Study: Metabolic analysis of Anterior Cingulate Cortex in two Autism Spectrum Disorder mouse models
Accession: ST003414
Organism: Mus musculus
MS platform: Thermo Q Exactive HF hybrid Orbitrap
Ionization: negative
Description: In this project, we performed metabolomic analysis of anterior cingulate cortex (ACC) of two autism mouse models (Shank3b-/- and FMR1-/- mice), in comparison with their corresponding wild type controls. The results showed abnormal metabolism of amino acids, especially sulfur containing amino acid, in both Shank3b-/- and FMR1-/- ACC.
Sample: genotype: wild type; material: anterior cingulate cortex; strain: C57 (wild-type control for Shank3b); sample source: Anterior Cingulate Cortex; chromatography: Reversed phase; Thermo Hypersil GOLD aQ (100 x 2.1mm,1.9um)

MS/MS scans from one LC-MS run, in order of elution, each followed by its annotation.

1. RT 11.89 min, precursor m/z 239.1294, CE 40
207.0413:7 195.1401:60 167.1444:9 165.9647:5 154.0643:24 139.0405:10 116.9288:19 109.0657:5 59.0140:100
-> The ion is C13H19O4-. Estimated probability 0.99.
Fragment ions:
  195.1401 C12H19O2- (CO2 lost)
  167.1444 C11H19O- (C2O3 lost)
  154.0643 C8H10O3-•
  139.0405 C7H7O3-
  109.0657 C7H9O-
  59.0140 C2H3O2-

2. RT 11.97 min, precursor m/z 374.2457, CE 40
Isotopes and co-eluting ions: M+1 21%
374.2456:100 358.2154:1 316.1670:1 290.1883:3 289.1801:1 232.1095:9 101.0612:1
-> The ion is C21H32N3O3-. Likely class: Benzene and substituted derivatives. Estimated probability 0.90.
Fragment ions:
  374.2456 C21H32N3O3- (precursor)
  358.2154 C20H28N3O3- (CH4 lost)
  316.1670 C17H22N3O3- (C4H10 lost)
  290.1883 C16H24N3O2- (C5H8O lost)
  289.1801 C16H23N3O2-•
  232.1095 C12H14N3O2-
  101.0612 C5H9O2-

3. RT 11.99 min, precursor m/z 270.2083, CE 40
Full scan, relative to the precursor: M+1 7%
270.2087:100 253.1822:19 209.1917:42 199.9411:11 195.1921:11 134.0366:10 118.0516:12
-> The ion is C15H28NO3-. Estimated probability 0.92.
Fragment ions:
  270.2087 C15H28NO3- (precursor)
  253.1822 C15H25O3- (NH3 lost)
  209.1917 C14H25O- (CH3NO2 lost)
  118.0516 C4H8NO3-

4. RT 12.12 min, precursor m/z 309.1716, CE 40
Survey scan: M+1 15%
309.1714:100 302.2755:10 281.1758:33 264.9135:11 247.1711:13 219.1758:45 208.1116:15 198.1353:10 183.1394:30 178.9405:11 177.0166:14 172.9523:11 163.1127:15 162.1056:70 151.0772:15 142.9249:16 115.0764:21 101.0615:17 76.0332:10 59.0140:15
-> The ion is C17H25O5-. Estimated probability 0.92.
Fragment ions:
  309.1714 C17H25O5- (precursor)
  281.1758 C16H25O4- (CO lost)
  247.1711 C16H23O2- (CH2O3 lost)
  219.1758 C15H23O- (C2H2O4 lost)
  208.1116 C12H16O3-•
  183.1394 C11H19O2-
  163.1127 C11H15O-
  162.1056 C11H14O-•
  151.0772 C9H11O2-
  115.0764 C6H11O2-
  101.0615 C5H9O2-
  59.0140 C2H3O2-

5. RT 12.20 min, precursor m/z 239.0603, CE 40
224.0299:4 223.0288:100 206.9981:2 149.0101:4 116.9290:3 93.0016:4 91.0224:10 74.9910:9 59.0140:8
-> C8H15O6S- fits the precursor and fragments; [M-H]- of C8H16O6S. Structure not assigned.
Fragment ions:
  223.0288 C7H11O6S- (CH4 lost)
  149.0101 C4H5O6- (C4H10S lost)
  91.0224 C3H7OS-
  74.9910 C2H3OS-
  59.0140 C2H3O2-

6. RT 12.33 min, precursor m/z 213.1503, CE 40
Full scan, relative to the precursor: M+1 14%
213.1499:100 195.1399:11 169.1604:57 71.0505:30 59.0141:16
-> C12H21O3-; most likely C12H22O3 as [M-H]-. No structure assigned. Estimated probability 0.98.
Fragment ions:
  213.1499 C12H21O3- (precursor)
  195.1399 C12H19O2- (H2O lost)
  169.1604 C11H21O- (CO2 lost)
  71.0505 C4H7O-
  59.0141 C2H3O2-

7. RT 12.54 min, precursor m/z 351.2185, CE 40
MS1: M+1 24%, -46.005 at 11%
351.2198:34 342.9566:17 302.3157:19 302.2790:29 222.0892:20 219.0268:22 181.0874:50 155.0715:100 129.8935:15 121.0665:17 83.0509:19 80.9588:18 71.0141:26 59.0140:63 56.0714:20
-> The ion is C20H31O5-. Estimated probability 1.00.
Fragment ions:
  351.2198 C20H31O5- (precursor)
  181.0874 C10H13O3-
  155.0715 C8H11O3-
  121.0665 C8H9O-
  83.0509 C5H7O-
  71.0141 C3H3O2-
  59.0140 C2H3O2-

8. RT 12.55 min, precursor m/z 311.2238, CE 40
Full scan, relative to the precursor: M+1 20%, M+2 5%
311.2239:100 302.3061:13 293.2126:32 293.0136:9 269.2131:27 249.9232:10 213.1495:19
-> C18H31O4-; most likely C18H32O4 as [M-H]-. No structure assigned. Estimated probability 0.75.
Fragment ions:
  311.2239 C18H31O4- (precursor)
  293.2126 C18H29O3- (H2O lost)
  269.2131 C16H29O3- (C2H2O lost)
  213.1495 C12H21O3- (C6H10O lost)

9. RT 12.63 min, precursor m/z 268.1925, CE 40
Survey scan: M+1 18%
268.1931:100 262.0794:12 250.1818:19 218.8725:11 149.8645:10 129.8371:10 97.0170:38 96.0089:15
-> The ion is C15H26NO3-. Estimated probability 0.96.
Fragment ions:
  268.1931 C15H26NO3- (precursor)
  250.1818 C15H24NO2- (H2O lost)
  97.0170 C4H3NO2-•
  96.0089 C4H2NO2-

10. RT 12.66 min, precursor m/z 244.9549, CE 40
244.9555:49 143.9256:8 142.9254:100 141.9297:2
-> C5H5BrF3N2O- fits the precursor and fragments; [M-H]- of C5H6BrF3N2O. Structure not assigned.
Fragment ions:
  244.9555 C5H5BrF3N2O- (precursor)
  142.9254 C3BrN2-

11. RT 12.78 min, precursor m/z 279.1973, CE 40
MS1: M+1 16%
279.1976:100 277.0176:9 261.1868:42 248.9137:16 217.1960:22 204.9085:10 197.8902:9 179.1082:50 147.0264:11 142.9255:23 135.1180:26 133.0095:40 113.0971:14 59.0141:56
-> [M-H]- of C17H28O3. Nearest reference: FA 17:3;O; the fit is partial. Class: fatty acid.
Fragment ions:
  279.1976 C17H27O3- (precursor)
  261.1868 C17H25O2- (H2O lost)
  217.1960 C16H25- (CH2O3 lost)
  179.1082 C11H15O2-
  135.1180 C10H15-
  113.0971 C7H13O-
  59.0141 C2H3O2-

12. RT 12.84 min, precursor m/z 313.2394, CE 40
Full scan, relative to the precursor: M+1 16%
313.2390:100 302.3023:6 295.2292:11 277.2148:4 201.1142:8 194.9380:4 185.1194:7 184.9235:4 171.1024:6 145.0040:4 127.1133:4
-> C18H33O4-; most likely C18H34O4 as [M-H]-. No structure assigned. Estimated probability 0.93.
Fragment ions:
  313.2390 C18H33O4- (precursor)
  295.2292 C18H31O3- (H2O lost)
  201.1142 C10H17O4-
  185.1194 C10H17O3-
  171.1024 C9H15O3-
  127.1133 C8H15O-

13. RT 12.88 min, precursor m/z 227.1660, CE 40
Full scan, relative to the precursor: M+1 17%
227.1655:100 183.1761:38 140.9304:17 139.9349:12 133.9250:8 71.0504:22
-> C13H23O3-; most likely C13H24O3 as [M-H]-. No structure assigned. Estimated probability 0.97.
Fragment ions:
  227.1655 C13H23O3- (precursor)
  183.1761 C12H23O- (CO2 lost)
  71.0504 C4H7O-
Possible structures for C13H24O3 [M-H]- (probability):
  11-oxotridecanoic acid, CCC(=O)CCCCCCCCCC(=O)O 0.23
  4-oxotridecanoic acid, CCCCCCCCCC(=O)CCC(=O)O 0.11
  10-keto tridecanoic acid, CCCC(=O)CCCCCCCCC(=O)O 0.04
  12-keto tridecanoic acid, CC(=O)CCCCCCCCCCC(=O)O 0.03
  something else 0.59

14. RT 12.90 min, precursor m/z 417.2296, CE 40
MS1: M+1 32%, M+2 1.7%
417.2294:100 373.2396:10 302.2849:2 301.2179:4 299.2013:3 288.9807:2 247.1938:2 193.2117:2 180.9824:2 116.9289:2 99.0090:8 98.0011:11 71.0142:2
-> C24H33O6-; most likely C24H34O6 as [M-H]-. No structure assigned. Estimated probability 0.95.
Fragment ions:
  417.2294 C24H33O6- (precursor)
  373.2396 C23H33O4- (CO2 lost)
  301.2179 C20H29O2-
  99.0090 C4H3O3-
  98.0011 C4H2O3-•
  71.0142 C3H3O2-
Possible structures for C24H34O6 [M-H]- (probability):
  CC(C)C1=CC23CCC4C(C)(C(=O)O)CCCC4(C)C2CC1C(C(=O)O)C3C(=O)O 0.43
  CC(C)C1=CC23CCC4C(C)(C(=O)O)CCCC4(C)C2CC1C(OC=O)C3C(=O)O 0.05
  something else 0.52

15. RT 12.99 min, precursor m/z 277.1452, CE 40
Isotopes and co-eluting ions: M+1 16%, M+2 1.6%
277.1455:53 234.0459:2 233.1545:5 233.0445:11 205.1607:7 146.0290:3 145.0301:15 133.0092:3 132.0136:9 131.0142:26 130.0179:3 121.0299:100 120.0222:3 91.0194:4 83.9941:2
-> C16H21O4-; most likely C16H22O4 as [M-H]-. No structure assigned. Likely class: Benzene and substituted derivatives. Estimated probability 0.99.
Fragment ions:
  277.1455 C16H21O4- (precursor)
  233.1545 C15H21O2- (CO2 lost)
  205.1607 C14H21O- (C2O3 lost)
  145.0301 C9H5O2-
  121.0299 C7H5O2-
Possible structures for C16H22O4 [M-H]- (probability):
  Mono(2-ethylhexyl) terephthalate, CCCCC(CC)COC(=O)c1ccc(C(=O)O)cc1 0.29
  3-(2-ethylhexoxycarbonyl)benzoic acid, CCCCC(CC)COC(=O)c1cccc(C(=O)O)c1 0.05
  4-octoxycarbonylbenzoic acid, CCCCCCCCOC(=O)c1ccc(C(=O)O)cc1 0.04
  something else 0.62

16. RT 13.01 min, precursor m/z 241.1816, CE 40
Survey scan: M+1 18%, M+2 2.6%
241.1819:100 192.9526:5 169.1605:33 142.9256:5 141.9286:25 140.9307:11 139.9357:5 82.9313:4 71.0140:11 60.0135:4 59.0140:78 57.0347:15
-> C14H25O3-; most likely C14H26O3 as [M-H]-. No structure assigned. Likely class: Fatty Acyls. Estimated probability 0.99.
Fragment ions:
  241.1819 C14H25O3- (precursor)
  169.1605 C11H21O- (C3H4O2 lost)
  71.0140 C3H3O2-
  59.0140 C2H3O2-
  57.0347 C3H5O-
Possible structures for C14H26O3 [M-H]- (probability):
  5-oxotetradecanoic acid, CCCCCCCCCC(=O)CCCC(=O)O 0.48
  4,8-dimethyl-7-oxododecanoic acid, CCCCC(C)C(=O)CCC(C)CCC(=O)O 0.09
  something else 0.43

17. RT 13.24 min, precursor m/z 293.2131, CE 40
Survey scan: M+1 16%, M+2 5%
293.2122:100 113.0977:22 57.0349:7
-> The ion is C18H29O3-. Estimated probability 1.00.
Fragment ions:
  293.2122 C18H29O3- (precursor)
  113.0977 C7H13O-
  57.0349 C3H5O-

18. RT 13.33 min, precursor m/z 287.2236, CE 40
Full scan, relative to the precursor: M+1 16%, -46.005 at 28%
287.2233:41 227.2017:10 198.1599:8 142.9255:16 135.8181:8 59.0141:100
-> The ion is C16H31O4-. Estimated probability 1.00.
Fragment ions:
  287.2233 C16H31O4- (precursor)
  227.2017 C14H27O2- (C2H4O2 lost)
  59.0141 C2H3O2-

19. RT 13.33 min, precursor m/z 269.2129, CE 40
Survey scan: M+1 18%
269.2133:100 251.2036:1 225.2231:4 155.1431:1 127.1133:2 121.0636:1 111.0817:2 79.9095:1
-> The ion is C16H29O3-. Likely class: Fatty Acyls. Estimated probability 1.00.
Fragment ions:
  269.2133 C16H29O3- (precursor)
  225.2231 C15H29O- (CO2 lost)
  127.1133 C8H15O-
  111.0817 C7H11O-

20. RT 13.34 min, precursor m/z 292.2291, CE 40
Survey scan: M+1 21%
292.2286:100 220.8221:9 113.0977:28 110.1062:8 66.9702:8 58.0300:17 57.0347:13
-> C18H30NO2-; most likely C18H31NO2 as [M-H]-. No structure assigned. Estimated probability 0.96.
Fragment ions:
  292.2286 C18H30NO2- (precursor)
  113.0977 C7H13O-
  58.0300 C2H4NO-
  57.0347 C3H5O-

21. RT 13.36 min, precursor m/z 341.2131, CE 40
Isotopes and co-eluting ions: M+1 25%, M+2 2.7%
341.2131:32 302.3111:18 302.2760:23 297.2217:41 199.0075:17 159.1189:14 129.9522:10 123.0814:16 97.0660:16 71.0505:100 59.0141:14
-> C22H29O3-; most likely C22H30O3 as [M-H]-. No structure assigned. Estimated probability 0.93.
Fragment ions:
  341.2131 C22H29O3- (precursor)
  159.1189 C12H15-
  123.0814 C8H11O-
  97.0660 C6H9O-
  71.0505 C4H7O-
  59.0141 C2H3O2-

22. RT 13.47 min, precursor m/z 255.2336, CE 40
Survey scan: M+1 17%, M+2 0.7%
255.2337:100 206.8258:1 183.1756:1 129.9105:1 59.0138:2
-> The ion is C16H31O2-. Estimated probability 0.98.
Fragment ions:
  255.2337 C16H31O2- (precursor)
  183.1756 C12H23O- (C4H8O lost)
  59.0138 C2H3O2-

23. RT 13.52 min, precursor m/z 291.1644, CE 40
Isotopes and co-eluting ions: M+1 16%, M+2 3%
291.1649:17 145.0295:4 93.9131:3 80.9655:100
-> The ion is C14H27O4S-. Estimated probability 0.96.
Fragment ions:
  291.1649 C14H27O4S- (precursor)
  80.9655 HO3S-

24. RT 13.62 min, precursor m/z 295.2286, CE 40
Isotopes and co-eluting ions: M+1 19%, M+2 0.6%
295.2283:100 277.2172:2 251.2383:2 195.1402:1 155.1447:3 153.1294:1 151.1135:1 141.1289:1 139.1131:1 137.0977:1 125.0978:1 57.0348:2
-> C18H31O3-; most likely C18H32O3 as [M-H]-. No structure assigned. Likely class: Fatty Acyls. Estimated probability 0.97.
Fragment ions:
  295.2283 C18H31O3- (precursor)
  277.2172 C18H29O2- (H2O lost)
  251.2383 C17H31O- (CO2 lost)
  195.1402 C12H19O2-
  155.1447 C10H19O-
  153.1294 C10H17O-
  151.1135 C10H15O-
  141.1289 C9H17O-
  139.1131 C9H15O-
  137.0977 C9H13O-
  125.0978 C8H13O-
  57.0348 C3H5O-

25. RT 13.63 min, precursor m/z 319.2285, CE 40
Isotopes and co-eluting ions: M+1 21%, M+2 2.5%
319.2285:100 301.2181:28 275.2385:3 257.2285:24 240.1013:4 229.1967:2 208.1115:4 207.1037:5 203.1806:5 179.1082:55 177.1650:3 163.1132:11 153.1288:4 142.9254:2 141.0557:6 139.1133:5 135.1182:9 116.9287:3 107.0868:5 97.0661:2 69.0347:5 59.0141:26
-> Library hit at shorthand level: FA 20:4;O | C20H32O3 | [M-H]-. Only the carbons, unsaturation and extra oxygens of the chain are known. (fatty acid).
Fragment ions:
  319.2285 C20H31O3- (precursor)
  301.2181 C20H29O2- (H2O lost)
  275.2385 C19H31O- (CO2 lost)
  257.2285 C19H29- (CH2O3 lost)
  229.1967 C17H25- (C3H6O3 lost)
  207.1037 C12H15O3-
  203.1806 C15H23-
  179.1082 C11H15O2-
  163.1132 C11H15O-
  153.1288 C10H17O-
  139.1133 C9H15O-
  135.1182 C10H15-
  107.0868 C8H11-
  69.0347 C4H5O-
  59.0141 C2H3O2-
